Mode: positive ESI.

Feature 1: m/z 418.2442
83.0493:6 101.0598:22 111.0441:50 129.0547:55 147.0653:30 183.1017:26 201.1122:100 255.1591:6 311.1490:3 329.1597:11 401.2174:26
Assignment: Tentative: (AA-BD)2 cylic (C20H32O8, [M+NH4]+), O=C1CCCCC(=O)OCCCCOC(=O)CCCCC(=O)OCCCCO1, or a close isomer. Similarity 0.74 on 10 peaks. Observed at 9.6 min.
Peaks: m/z 83.0493 C5H7O+; m/z 101.0598 C5H9O2+; m/z 111.0441 C6H7O2+; m/z 129.0547 C6H9O3+; m/z 147.0653 C6H11O4+; m/z 183.1017 C10H15O3+; m/z 201.1122 C10H17O4+; m/z 255.1591 C14H23O4+ loss of C6H13NO4; m/z 401.2174 C20H33O8+ loss of NH3

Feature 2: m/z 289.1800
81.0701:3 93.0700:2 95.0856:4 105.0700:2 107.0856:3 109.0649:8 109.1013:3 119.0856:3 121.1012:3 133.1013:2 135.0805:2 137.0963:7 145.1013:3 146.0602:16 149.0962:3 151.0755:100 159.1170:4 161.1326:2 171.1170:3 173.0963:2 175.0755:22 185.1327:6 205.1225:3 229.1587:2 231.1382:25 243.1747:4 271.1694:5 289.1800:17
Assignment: Composition C18H25O3+; not identified further. Observed at 9.6 min.
Peaks: m/z 109.0649 C7H9O+ loss of C11H16O2; m/z 137.0963 C9H13O+ loss of C9H12O2; m/z 151.0755 C9H11O2+ loss of C9H14O; m/z 175.0755 C11H11O2+ loss of C7H14O; m/z 185.1327 C14H17+ loss of C4H8O3; m/z 231.1382 C15H19O2+ loss of C3H6O; m/z 271.1694 C18H23O2+ loss of H2O; m/z 289.1800 C18H25O3+ precursor

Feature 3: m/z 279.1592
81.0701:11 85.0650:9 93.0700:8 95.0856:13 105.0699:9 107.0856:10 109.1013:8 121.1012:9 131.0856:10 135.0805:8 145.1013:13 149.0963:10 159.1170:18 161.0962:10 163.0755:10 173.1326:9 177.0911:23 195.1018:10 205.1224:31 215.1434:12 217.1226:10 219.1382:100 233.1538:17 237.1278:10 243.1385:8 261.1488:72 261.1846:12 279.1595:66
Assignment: Ion C16H23O4+, likely [M+H]+ of C16H22O4; structure open. Observed at 9.7 min.
Peaks: m/z 81.0701 C6H9+ loss of C10H14O4; m/z 85.0650 C5H9O+ loss of C11H14O3; m/z 93.0700 C7H9+ loss of C9H14O4; m/z 95.0856 C7H11+ loss of C9H12O4; m/z 105.0699 C8H9+ loss of C8H14O4; m/z 107.0856 C8H11+ loss of C8H12O4; m/z 109.1013 C8H13+ loss of C8H10O4; m/z 121.1012 C9H13+ loss of C7H10O4; m/z 131.0856 C10H11+ loss of C6H12O4; m/z 135.0805 C9H11O+ loss of C7H12O3; m/z 145.1013 C11H13+ loss of C5H10O4; m/z 149.0963 C10H13O+ loss of C6H10O3; m/z 159.1170 C12H15+ loss of C4H8O4; m/z 161.0962 C11H13O+ loss of C5H10O3; m/z 163.0755 C10H11O2+ loss of C6H12O2; m/z 173.1326 C13H17+ loss of C3H6O4; m/z 177.0911 C11H13O2+ loss of C5H10O2; m/z 195.1018 C11H15O3+ loss of C5H8O; m/z 205.1224 C13H17O2+ loss of C3H6O2; m/z 215.1434 C15H19O+ loss of CH2O2 + H2O; m/z 217.1226 C14H17O2+ loss of C2H6O2; m/z 219.1382 C14H19O2+ loss of C2H4O2; m/z 233.1538 C15H21O2+ loss of CH2O2; m/z 243.1385 C16H19O2+ loss of 2 H2O; m/z 261.1488 C16H21O3+ loss of H2O; m/z 279.1595 C16H23O4+ precursor

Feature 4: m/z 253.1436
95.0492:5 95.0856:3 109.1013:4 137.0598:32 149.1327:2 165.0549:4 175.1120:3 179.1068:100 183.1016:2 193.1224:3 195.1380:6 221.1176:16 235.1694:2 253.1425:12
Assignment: Ion C14H21O4+, likely [M+H]+ of C14H20O4; structure open. Observed at 9.7 min.
Peaks: m/z 95.0492 C6H7O+ loss of C8H14O3; m/z 137.0598 C8H9O2+ loss of C6H12O2; m/z 165.0549 C9H9O3+ loss of C5H12O; m/z 179.1068 C11H15O2+ loss of C3H6O2; m/z 195.1380 C12H19O2+ loss of C2H2O2; m/z 221.1176 C13H17O3+ loss of CH4O; m/z 253.1425 C14H21O4+ precursor

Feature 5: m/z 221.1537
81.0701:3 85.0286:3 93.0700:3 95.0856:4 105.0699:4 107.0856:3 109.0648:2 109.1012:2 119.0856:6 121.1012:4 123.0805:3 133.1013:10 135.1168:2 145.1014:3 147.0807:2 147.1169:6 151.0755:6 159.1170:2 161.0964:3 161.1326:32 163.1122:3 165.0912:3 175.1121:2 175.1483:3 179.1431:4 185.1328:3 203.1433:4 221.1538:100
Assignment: Composition C14H21O2+; not identified further. Observed at 9.7 min.
Peaks: m/z 81.0701 C6H9+ loss of C8H12O2; m/z 85.0286 C4H5O2+ loss of C10H16; m/z 93.0700 C7H9+ loss of C7H12O2; m/z 95.0856 C7H11+ loss of C7H10O2; m/z 105.0699 C8H9+ loss of C6H12O2; m/z 107.0856 C8H11+ loss of C6H10O2; m/z 109.0648 C7H9O+ loss of C7H12O; m/z 109.1012 C8H13+ loss of C6H8O2; m/z 119.0856 C9H11+ loss of C5H10O2; m/z 121.1012 C9H13+ loss of C5H8O2; m/z 123.0805 C8H11O+ loss of C6H10O; m/z 133.1013 C10H13+ loss of C4H8O2; m/z 135.1168 C10H15+ loss of C4H6O2; m/z 145.1014 C11H13+ loss of C3H8O2; m/z 147.0807 C10H11O+ loss of C4H10O; m/z 147.1169 C11H15+ loss of C3H6O2; m/z 151.0755 C9H11O2+ loss of C5H10; m/z 159.1170 C12H15+ loss of C2H6O2; m/z 161.0964 C11H13O+ loss of C3H8O; m/z 161.1326 C12H17+ loss of C2H4O2; m/z 163.1122 C11H15O+ loss of C3H6O; m/z 165.0912 C10H13O2+ loss of C4H8; m/z 175.1121 C12H15O+ loss of C2H6O; m/z 175.1483 C13H19+ loss of CH2O2; m/z 179.1431 C12H19O+ loss of C2H2O; m/z 185.1328 C14H17+ loss of 2 H2O; m/z 203.1433 C14H19O+ loss of H2O; m/z 221.1538 C14H21O2+ precursor

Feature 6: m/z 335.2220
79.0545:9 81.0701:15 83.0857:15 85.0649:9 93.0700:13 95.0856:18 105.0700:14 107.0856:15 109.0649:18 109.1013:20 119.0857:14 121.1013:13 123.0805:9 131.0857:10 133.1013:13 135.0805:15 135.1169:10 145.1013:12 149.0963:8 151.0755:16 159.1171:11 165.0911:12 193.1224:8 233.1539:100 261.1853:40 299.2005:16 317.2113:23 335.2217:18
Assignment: Ion C20H31O4+, likely [M+H]+ of C20H30O4; structure open. Observed at 9.7 min.
Peaks: m/z 79.0545 C6H7+; m/z 81.0701 C6H9+; m/z 83.0857 C6H11+; m/z 85.0649 C5H9O+; m/z 93.0700 C7H9+; m/z 95.0856 C7H11+; m/z 105.0700 C8H9+; m/z 107.0856 C8H11+; m/z 109.0649 C7H9O+; m/z 109.1013 C8H13+; m/z 119.0857 C9H11+; m/z 121.1013 C9H13+; m/z 123.0805 C8H11O+; m/z 131.0857 C10H11+; m/z 133.1013 C10H13+; m/z 135.0805 C9H11O+; m/z 135.1169 C10H15+; m/z 145.1013 C11H13+ loss of C9H18O4; m/z 149.0963 C10H13O+ loss of C10H18O3; m/z 151.0755 C9H11O2+ loss of C11H20O2; m/z 159.1171 C12H15+ loss of C8H16O4; m/z 165.0911 C10H13O2+ loss of C10H18O2; m/z 193.1224 C12H17O2+ loss of C8H14O2; m/z 233.1539 C15H21O2+ loss of C5H10O2; m/z 261.1853 C17H25O2+ loss of C3H6O2; m/z 299.2005 C20H27O2+ loss of 2 H2O; m/z 317.2113 C20H29O3+ loss of H2O; m/z 335.2217 C20H31O4+ precursor

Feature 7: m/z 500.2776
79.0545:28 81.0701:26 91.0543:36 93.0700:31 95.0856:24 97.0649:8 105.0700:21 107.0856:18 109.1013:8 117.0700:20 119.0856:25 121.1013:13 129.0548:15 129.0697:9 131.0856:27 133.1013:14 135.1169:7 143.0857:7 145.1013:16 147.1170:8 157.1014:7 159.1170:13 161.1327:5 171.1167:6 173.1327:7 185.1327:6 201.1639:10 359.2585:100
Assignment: LPE 20:5, C25H42NO7P, [M+H]+; lysophosphatidylethanolamine by its class-specific fragments. The chain is known only by its carbons and double bonds. Observed at 9.7 min.
Peaks: m/z 79.0545 C6H7+; m/z 81.0701 C6H9+; m/z 91.0543 C7H7+; m/z 93.0700 C7H9+; m/z 95.0856 C7H11+; m/z 97.0649 C6H9O+; m/z 105.0700 C8H9+; m/z 107.0856 C8H11+; m/z 109.1013 C8H13+; m/z 117.0700 C9H9+; m/z 119.0856 C9H11+; m/z 121.1013 C9H13+; m/z 129.0548 C6H9O3+; m/z 129.0697 C10H9+; m/z 131.0856 C10H11+; m/z 133.1013 C10H13+; m/z 135.1169 C10H15+; m/z 143.0857 C11H11+; m/z 145.1013 C11H13+; m/z 147.1170 C11H15+; m/z 157.1014 C12H13+; m/z 159.1170 C12H15+; m/z 161.1327 C12H17+; m/z 171.1167 C13H15+; m/z 173.1327 C13H17+; m/z 185.1327 C14H17+; m/z 201.1639 C15H21+; m/z 359.2585 C23H35O3+ loss of C2H8NO4P

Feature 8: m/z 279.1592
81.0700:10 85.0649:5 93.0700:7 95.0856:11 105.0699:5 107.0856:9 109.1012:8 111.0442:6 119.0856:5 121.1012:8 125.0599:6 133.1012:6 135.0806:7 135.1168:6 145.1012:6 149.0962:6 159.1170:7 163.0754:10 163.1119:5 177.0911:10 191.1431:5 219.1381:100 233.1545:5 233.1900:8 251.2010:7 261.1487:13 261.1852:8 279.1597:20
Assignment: Composition C16H23O4+; not identified further. Observed at 9.8 min.
Peaks: m/z 81.0700 C6H9+ loss of C10H14O4; m/z 85.0649 C5H9O+ loss of C11H14O3; m/z 93.0700 C7H9+ loss of C9H14O4; m/z 95.0856 C7H11+ loss of C9H12O4; m/z 105.0699 C8H9+ loss of C8H14O4; m/z 107.0856 C8H11+ loss of C8H12O4; m/z 109.1012 C8H13+ loss of C8H10O4; m/z 111.0442 C6H7O2+ loss of C10H16O2; m/z 119.0856 C9H11+ loss of C7H12O4; m/z 121.1012 C9H13+ loss of C7H10O4; m/z 125.0599 C7H9O2+ loss of C9H14O2; m/z 133.1012 C10H13+ loss of C6H10O4; m/z 135.0806 C9H11O+ loss of C7H12O3; m/z 135.1168 C10H15+ loss of C6H8O4; m/z 145.1012 C11H13+ loss of C5H10O4; m/z 149.0962 C10H13O+ loss of C6H10O3; m/z 159.1170 C12H15+ loss of C4H8O4; m/z 163.0754 C10H11O2+ loss of C6H12O2; m/z 163.1119 C11H15O+ loss of C5H8O3; m/z 177.0911 C11H13O2+ loss of C5H10O2; m/z 191.1431 C13H19O+ loss of C3H4O3; m/z 219.1381 C14H19O2+ loss of C2H4O2; m/z 233.1545 C15H21O2+ loss of CH2O2; m/z 261.1487 C16H21O3+ loss of H2O; m/z 279.1597 C16H23O4+ precursor

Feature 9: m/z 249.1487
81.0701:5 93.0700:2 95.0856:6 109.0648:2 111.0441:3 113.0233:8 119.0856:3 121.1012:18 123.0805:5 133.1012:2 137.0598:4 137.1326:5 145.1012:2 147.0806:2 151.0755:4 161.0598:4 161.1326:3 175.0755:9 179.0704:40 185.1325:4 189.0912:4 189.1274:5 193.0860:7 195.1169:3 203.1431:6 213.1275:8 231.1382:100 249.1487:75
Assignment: Ion C15H21O3+, likely [M+H]+ of C15H20O3; structure open. Observed at 9.8 min.
Peaks: m/z 81.0701 C6H9+ loss of C9H12O3; m/z 95.0856 C7H11+ loss of C8H10O3; m/z 113.0233 C5H5O3+ loss of C10H16; m/z 121.1012 C9H13+ loss of C6H8O3; m/z 123.0805 C8H11O+ loss of C7H10O2; m/z 137.1326 C10H17+ loss of C5H4O3; m/z 175.0755 C11H11O2+ loss of C4H10O; m/z 179.0704 C10H11O3+ loss of C5H10; m/z 185.1325 C14H17+ loss of CH2O2 + H2O; m/z 189.1274 C13H17O+ loss of C2H4O2; m/z 193.0860 C11H13O3+ loss of C4H8; m/z 203.1431 C14H19O+ loss of CH2O2; m/z 213.1275 C15H17O+ loss of 2 H2O; m/z 231.1382 C15H19O2+ loss of H2O; m/z 249.1487 C15H21O3+ precursor

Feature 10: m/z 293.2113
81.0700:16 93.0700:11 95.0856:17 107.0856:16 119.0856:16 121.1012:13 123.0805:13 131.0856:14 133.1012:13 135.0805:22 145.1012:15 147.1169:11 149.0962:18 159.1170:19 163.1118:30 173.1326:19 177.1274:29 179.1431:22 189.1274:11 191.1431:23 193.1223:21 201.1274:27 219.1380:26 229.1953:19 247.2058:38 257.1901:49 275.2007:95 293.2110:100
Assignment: Ion C18H29O3+, likely [M+H]+ of C18H28O3; structure open. Observed at 9.9 min.
Ranked candidates for C18H28O3 [M+H]+: 0.05 10-OPDA, CCC=CCC1C=CC(=O)C1CCCCCCCC(=O)O; 0.05 8-[3-oxo-2-[(E)-pent-2-enyl]cyclopenten-1-yl]octanoic acid, CCC=CCC1=C(CCCCCCCC(=O)O)CCC1=O; 0.90 not listed
Peaks: m/z 81.0700 C6H9+; m/z 93.0700 C7H9+; m/z 95.0856 C7H11+ loss of C11H18O3; m/z 107.0856 C8H11+ loss of C10H18O3; m/z 119.0856 C9H11+ loss of C9H18O3; m/z 121.1012 C9H13+ loss of C9H16O3; m/z 123.0805 C8H11O+ loss of C10H18O2; m/z 131.0856 C10H11+ loss of C8H18O3; m/z 133.1012 C10H13+ loss of C8H16O3; m/z 135.0805 C9H11O+ loss of C9H18O2; m/z 145.1012 C11H13+ loss of C7H16O3; m/z 147.1169 C11H15+ loss of C7H14O3; m/z 149.0962 C10H13O+ loss of C8H16O2; m/z 159.1170 C12H15+ loss of C6H14O3; m/z 163.1118 C11H15O+ loss of C7H14O2; m/z 173.1326 C13H17+ loss of C5H12O3; m/z 177.1274 C12H17O+ loss of C6H12O2; m/z 179.1431 C12H19O+ loss of C6H10O2; m/z 189.1274 C13H17O+ loss of C5H12O2; m/z 191.1431 C13H19O+ loss of C5H10O2; m/z 193.1223 C12H17O2+ loss of C6H12O; m/z 219.1380 C14H19O2+ loss of C4H10O; m/z 229.1953 C17H25+ loss of CH2O2 + H2O; m/z 247.2058 C17H27O+ loss of CH2O2; m/z 257.1901 C18H25O+ loss of 2 H2O; m/z 275.2007 C18H27O2+ loss of H2O; m/z 293.2110 C18H29O3+ precursor

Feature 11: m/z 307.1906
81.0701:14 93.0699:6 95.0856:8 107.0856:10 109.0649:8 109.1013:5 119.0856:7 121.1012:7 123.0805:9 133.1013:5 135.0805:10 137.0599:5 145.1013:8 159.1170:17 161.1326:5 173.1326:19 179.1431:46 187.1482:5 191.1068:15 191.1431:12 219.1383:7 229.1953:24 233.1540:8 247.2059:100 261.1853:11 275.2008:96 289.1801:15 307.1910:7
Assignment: Composition C18H27O4+; not identified further. Observed at 9.9 min.
Peaks: m/z 81.0701 C6H9+; m/z 93.0699 C7H9+; m/z 95.0856 C7H11+; m/z 107.0856 C8H11+; m/z 109.0649 C7H9O+ loss of C11H18O3; m/z 109.1013 C8H13+ loss of C10H14O4; m/z 119.0856 C9H11+ loss of C9H16O4; m/z 121.1012 C9H13+ loss of C9H14O4; m/z 123.0805 C8H11O+ loss of C10H16O3; m/z 133.1013 C10H13+ loss of C8H14O4; m/z 135.0805 C9H11O+ loss of C9H16O3; m/z 137.0599 C8H9O2+ loss of C10H18O2; m/z 145.1013 C11H13+ loss of C7H14O4; m/z 159.1170 C12H15+ loss of C6H12O4; m/z 161.1326 C12H17+ loss of C6H10O4; m/z 173.1326 C13H17+ loss of C5H10O4; m/z 179.1431 C12H19O+ loss of C6H8O3; m/z 187.1482 C14H19+ loss of C4H8O4; m/z 191.1068 C12H15O2+ loss of C6H12O2; m/z 191.1431 C13H19O+ loss of C5H8O3; m/z 219.1383 C14H19O2+ loss of C4H8O2; m/z 229.1953 C17H25+ loss of CH2O4; m/z 233.1540 C15H21O2+ loss of C3H6O2; m/z 261.1853 C17H25O2+ loss of CH2O2; m/z 289.1801 C18H25O3+ loss of H2O; m/z 307.1910 C18H27O4+ precursor

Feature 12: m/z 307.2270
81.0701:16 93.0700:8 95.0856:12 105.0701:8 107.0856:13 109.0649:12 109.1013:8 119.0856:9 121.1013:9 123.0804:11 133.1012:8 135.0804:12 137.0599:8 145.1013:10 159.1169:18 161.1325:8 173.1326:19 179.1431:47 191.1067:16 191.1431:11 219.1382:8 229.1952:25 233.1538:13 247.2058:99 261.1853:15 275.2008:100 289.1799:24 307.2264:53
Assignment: Composition C19H31O3+; not identified further. Observed at 9.9 min.
Peaks: m/z 81.0701 C6H9+; m/z 93.0700 C7H9+; m/z 95.0856 C7H11+; m/z 105.0701 C8H9+; m/z 107.0856 C8H11+; m/z 109.0649 C7H9O+ loss of C12H22O2; m/z 109.1013 C8H13+ loss of C11H18O3; m/z 119.0856 C9H11+ loss of C10H20O3; m/z 121.1013 C9H13+ loss of C10H18O3; m/z 123.0804 C8H11O+ loss of C11H20O2; m/z 133.1012 C10H13+ loss of C9H18O3; m/z 135.0804 C9H11O+ loss of C10H20O2; m/z 137.0599 C8H9O2+ loss of C11H22O; m/z 145.1013 C11H13+ loss of C8H18O3; m/z 159.1169 C12H15+ loss of C7H16O3; m/z 161.1325 C12H17+ loss of C7H14O3; m/z 173.1326 C13H17+ loss of C6H14O3; m/z 179.1431 C12H19O+ loss of C7H12O2; m/z 191.1067 C12H15O2+ loss of C7H16O; m/z 191.1431 C13H19O+ loss of C6H12O2; m/z 219.1382 C14H19O2+ loss of C5H12O; m/z 229.1952 C17H25+ loss of C2H6O3; m/z 233.1538 C15H21O2+ loss of C4H10O; m/z 247.2058 C17H27O+ loss of C2H4O2; m/z 261.1853 C17H25O2+ loss of C2H6O; m/z 275.2008 C18H27O2+ loss of CH4O; m/z 307.2264 C19H31O3+ precursor

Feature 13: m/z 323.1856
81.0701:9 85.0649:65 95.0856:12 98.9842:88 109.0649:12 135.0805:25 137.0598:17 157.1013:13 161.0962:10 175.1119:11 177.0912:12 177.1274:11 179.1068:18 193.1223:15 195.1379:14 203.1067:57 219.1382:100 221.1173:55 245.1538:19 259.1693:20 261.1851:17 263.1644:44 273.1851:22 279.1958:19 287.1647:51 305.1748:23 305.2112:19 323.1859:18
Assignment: Composition C18H27O5+; not identified further. Observed at 10.0 min.
Peaks: m/z 81.0701 C6H9+; m/z 85.0649 C5H9O+; m/z 95.0856 C7H11+; m/z 109.0649 C7H9O+; m/z 135.0805 C9H11O+ loss of C9H16O4; m/z 137.0598 C8H9O2+ loss of C10H18O3; m/z 157.1013 C12H13+ loss of C6H14O5; m/z 161.0962 C11H13O+ loss of C7H14O4; m/z 175.1119 C12H15O+ loss of C6H12O4; m/z 177.0912 C11H13O2+ loss of C7H14O3; m/z 177.1274 C12H17O+ loss of C6H10O4; m/z 179.1068 C11H15O2+ loss of C7H12O3; m/z 193.1223 C12H17O2+ loss of C6H10O3; m/z 195.1379 C12H19O2+ loss of C6H8O3; m/z 203.1067 C13H15O2+ loss of C5H12O3; m/z 219.1382 C14H19O2+ loss of C4H8O3; m/z 221.1173 C13H17O3+ loss of C5H10O2; m/z 245.1538 C16H21O2+ loss of C2H6O3; m/z 259.1693 C17H23O2+ loss of CH2O2 + H2O; m/z 261.1851 C17H25O2+ loss of CH2O3; m/z 263.1644 C16H23O3+ loss of C2H4O2; m/z 279.1958 C17H27O3+ loss of CO2; m/z 287.1647 C18H23O3+ loss of 2 H2O; m/z 305.1748 C18H25O4+ loss of H2O; m/z 323.1859 C18H27O5+ precursor

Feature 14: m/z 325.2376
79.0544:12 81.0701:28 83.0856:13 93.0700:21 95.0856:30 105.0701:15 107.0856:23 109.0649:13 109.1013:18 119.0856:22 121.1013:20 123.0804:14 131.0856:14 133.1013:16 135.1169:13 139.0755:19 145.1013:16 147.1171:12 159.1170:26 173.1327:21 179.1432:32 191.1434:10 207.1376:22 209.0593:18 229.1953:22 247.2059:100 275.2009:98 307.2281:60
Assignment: Ion C19H33O4+, likely [M+H]+ of C19H32O4; structure open. Observed at 10.0 min.
Peaks: m/z 79.0544 C6H7+; m/z 81.0701 C6H9+; m/z 83.0856 C6H11+; m/z 93.0700 C7H9+; m/z 95.0856 C7H11+; m/z 105.0701 C8H9+; m/z 107.0856 C8H11+; m/z 109.0649 C7H9O+; m/z 109.1013 C8H13+; m/z 119.0856 C9H11+; m/z 121.1013 C9H13+; m/z 123.0804 C8H11O+; m/z 131.0856 C10H11+ loss of C9H22O4; m/z 133.1013 C10H13+ loss of C9H20O4; m/z 135.1169 C10H15+ loss of C9H18O4; m/z 139.0755 C8H11O2+ loss of C11H22O2; m/z 145.1013 C11H13+ loss of C8H20O4; m/z 147.1171 C11H15+ loss of C8H18O4; m/z 159.1170 C12H15+ loss of C7H18O4; m/z 173.1327 C13H17+ loss of C6H16O4; m/z 179.1432 C12H19O+ loss of C7H14O3; m/z 191.1434 C13H19O+ loss of C6H14O3; m/z 207.1376 C13H19O2+ loss of C6H14O2; m/z 229.1953 C17H25+ loss of C2H8O4; m/z 247.2059 C17H27O+ loss of C2H6O3; m/z 275.2009 C18H27O2+ loss of CH6O2

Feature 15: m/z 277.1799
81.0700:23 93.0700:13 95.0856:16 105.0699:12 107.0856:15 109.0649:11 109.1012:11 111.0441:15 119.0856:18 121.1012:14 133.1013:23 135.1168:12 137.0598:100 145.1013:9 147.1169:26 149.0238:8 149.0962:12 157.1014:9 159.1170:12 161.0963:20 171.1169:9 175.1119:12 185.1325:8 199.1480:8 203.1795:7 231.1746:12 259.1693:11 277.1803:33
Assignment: Composition C17H25O3+; not identified further. Observed at 10.0 min.
Peaks: m/z 81.0700 C6H9+ loss of C11H16O3; m/z 93.0700 C7H9+ loss of C10H16O3; m/z 95.0856 C7H11+ loss of C10H14O3; m/z 105.0699 C8H9+ loss of C9H16O3; m/z 107.0856 C8H11+ loss of C9H14O3; m/z 109.0649 C7H9O+ loss of C10H16O2; m/z 109.1012 C8H13+ loss of C9H12O3; m/z 111.0441 C6H7O2+ loss of C11H18O; m/z 119.0856 C9H11+ loss of C8H14O3; m/z 121.1012 C9H13+ loss of C8H12O3; m/z 133.1013 C10H13+ loss of C7H12O3; m/z 135.1168 C10H15+ loss of C7H10O3; m/z 137.0598 C8H9O2+ loss of C9H16O; m/z 145.1013 C11H13+ loss of C6H12O3; m/z 147.1169 C11H15+ loss of C6H10O3; m/z 149.0238 C8H5O3+ loss of C9H20; m/z 149.0962 C10H13O+ loss of C7H12O2; m/z 157.1014 C12H13+ loss of C5H12O3; m/z 159.1170 C12H15+ loss of C5H10O3; m/z 161.0963 C11H13O+ loss of C6H12O2; m/z 171.1169 C13H15+ loss of C4H10O3; m/z 175.1119 C12H15O+ loss of C5H10O2; m/z 185.1325 C14H17+ loss of C3H8O3; m/z 199.1480 C15H19+ loss of C2H6O3; m/z 203.1795 C15H23+ loss of C2H2O3; m/z 231.1746 C16H23O+ loss of CH2O2; m/z 259.1693 C17H23O2+ loss of H2O; m/z 277.1803 C17H25O3+ precursor

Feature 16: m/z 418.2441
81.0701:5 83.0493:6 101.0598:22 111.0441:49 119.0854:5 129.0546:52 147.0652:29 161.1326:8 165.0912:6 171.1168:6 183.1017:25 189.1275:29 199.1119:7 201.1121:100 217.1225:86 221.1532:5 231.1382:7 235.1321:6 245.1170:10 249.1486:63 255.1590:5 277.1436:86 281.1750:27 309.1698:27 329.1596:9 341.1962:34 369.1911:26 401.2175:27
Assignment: Composition C20H36NO8+; not identified further. Observed at 10.0 min.
Peaks: m/z 81.0701 C6H9+; m/z 83.0493 C5H7O+; m/z 101.0598 C5H9O2+; m/z 111.0441 C6H7O2+; m/z 119.0854 C9H11+; m/z 129.0546 C6H9O3+; m/z 147.0652 C6H11O4+; m/z 161.1326 C12H17+; m/z 165.0912 C10H13O2+; m/z 171.1168 C13H15+; m/z 183.1017 C10H15O3+; m/z 189.1275 C13H17O+; m/z 199.1119 C14H15O+; m/z 201.1121 C10H17O4+; m/z 217.1225 C14H17O2+; m/z 221.1532 C14H21O2+ loss of C6H15NO6; m/z 255.1590 C14H23O4+ loss of C6H13NO4; m/z 281.1750 C16H25O4+ loss of C4H11NO4; m/z 309.1698 C17H25O5+ loss of C3H11NO3; m/z 329.1596 C16H25O7+ loss of C4H11NO; m/z 341.1962 C18H29O6+ loss of C2H7NO2; m/z 369.1911 C19H29O7+ loss of CH7NO; m/z 401.2175 C20H33O8+ loss of NH3

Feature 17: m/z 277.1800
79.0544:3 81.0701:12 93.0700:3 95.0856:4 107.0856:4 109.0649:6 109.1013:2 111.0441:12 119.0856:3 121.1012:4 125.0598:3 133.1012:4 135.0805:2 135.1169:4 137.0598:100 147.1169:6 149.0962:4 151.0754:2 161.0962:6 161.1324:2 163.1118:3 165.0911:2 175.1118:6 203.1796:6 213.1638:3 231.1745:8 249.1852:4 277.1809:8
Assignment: Composition C17H25O3+; not identified further. Observed at 10.1 min.
Peaks: m/z 81.0701 C6H9+ loss of C11H16O3; m/z 95.0856 C7H11+ loss of C10H14O3; m/z 109.0649 C7H9O+ loss of C10H16O2; m/z 111.0441 C6H7O2+ loss of C11H18O; m/z 135.1169 C10H15+ loss of C7H10O3; m/z 137.0598 C8H9O2+ loss of C9H16O; m/z 147.1169 C11H15+ loss of C6H10O3; m/z 161.0962 C11H13O+ loss of C6H12O2; m/z 175.1118 C12H15O+ loss of C5H10O2; m/z 203.1796 C15H23+ loss of C2H2O3; m/z 231.1745 C16H23O+ loss of CH2O2; m/z 249.1852 C16H25O2+ loss of CO; m/z 277.1809 C17H25O3+ precursor

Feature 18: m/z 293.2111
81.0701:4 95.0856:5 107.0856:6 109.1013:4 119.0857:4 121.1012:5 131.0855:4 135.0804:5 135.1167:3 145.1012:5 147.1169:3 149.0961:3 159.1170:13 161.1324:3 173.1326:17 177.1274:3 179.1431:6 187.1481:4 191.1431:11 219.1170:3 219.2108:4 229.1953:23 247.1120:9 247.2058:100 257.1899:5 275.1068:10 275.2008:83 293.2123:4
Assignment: Ion C18H29O3+, likely [M+H]+ of C18H28O3; structure open. Observed at 10.1 min.
Peaks: m/z 81.0701 C6H9+; m/z 95.0856 C7H11+ loss of C11H18O3; m/z 107.0856 C8H11+ loss of C10H18O3; m/z 119.0857 C9H11+ loss of C9H18O3; m/z 121.1012 C9H13+ loss of C9H16O3; m/z 135.0804 C9H11O+ loss of C9H18O2; m/z 145.1012 C11H13+ loss of C7H16O3; m/z 159.1170 C12H15+ loss of C6H14O3; m/z 173.1326 C13H17+ loss of C5H12O3; m/z 179.1431 C12H19O+ loss of C6H10O2; m/z 187.1481 C14H19+ loss of C4H10O3; m/z 191.1431 C13H19O+ loss of C5H10O2; m/z 229.1953 C17H25+ loss of CH2O2 + H2O; m/z 247.2058 C17H27O+ loss of CH2O2; m/z 257.1899 C18H25O+ loss of 2 H2O; m/z 275.2008 C18H27O2+ loss of H2O; m/z 293.2123 C18H29O3+ precursor

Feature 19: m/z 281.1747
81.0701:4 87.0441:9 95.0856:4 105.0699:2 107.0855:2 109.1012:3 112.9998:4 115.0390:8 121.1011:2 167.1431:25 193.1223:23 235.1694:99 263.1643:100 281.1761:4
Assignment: Ion C16H25O4+, likely [M+H]+ of C16H24O4; structure open. Observed at 10.1 min.
Ranked candidates for C16H24O4 [M+H]+: 0.15 CCCCCc1oc(C(=O)CCCC(=O)O)c(C)c1C (in silico); 0.85 not listed
Peaks: m/z 87.0441 C4H7O2+ loss of C12H18O2; m/z 95.0856 C7H11+ loss of C9H14O4; m/z 115.0390 C5H7O3+ loss of C11H18O; m/z 167.1431 C11H19O+ loss of C5H6O3; m/z 193.1223 C12H17O2+ loss of C4H8O2; m/z 235.1694 C15H23O2+ loss of CH2O2; m/z 263.1643 C16H23O3+ loss of H2O; m/z 281.1761 C16H25O4+ precursor

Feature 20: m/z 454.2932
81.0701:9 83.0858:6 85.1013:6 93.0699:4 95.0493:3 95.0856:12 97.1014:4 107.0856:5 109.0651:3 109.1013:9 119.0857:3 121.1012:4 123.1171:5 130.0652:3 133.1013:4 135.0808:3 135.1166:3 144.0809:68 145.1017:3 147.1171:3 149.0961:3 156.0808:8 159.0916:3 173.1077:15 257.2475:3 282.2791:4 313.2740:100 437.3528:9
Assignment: Lipid: LPE 16:0 (C21H44NO7P, [M+H]+). Observed at 10.2 min.
Peaks: m/z 81.0701 C6H9+; m/z 83.0858 C6H11+; m/z 85.1013 C6H13+; m/z 93.0699 C7H9+; m/z 95.0856 C7H11+; m/z 97.1014 C7H13+; m/z 107.0856 C8H11+; m/z 109.1013 C8H13+; m/z 123.1171 C9H15+; m/z 144.0809 C10H10N+; m/z 156.0808 C11H10N+; m/z 313.2740 C19H37O3+ loss of C2H8NO4P

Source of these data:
Source given for the study: environmental samples
Instrument: Q Exactive
Study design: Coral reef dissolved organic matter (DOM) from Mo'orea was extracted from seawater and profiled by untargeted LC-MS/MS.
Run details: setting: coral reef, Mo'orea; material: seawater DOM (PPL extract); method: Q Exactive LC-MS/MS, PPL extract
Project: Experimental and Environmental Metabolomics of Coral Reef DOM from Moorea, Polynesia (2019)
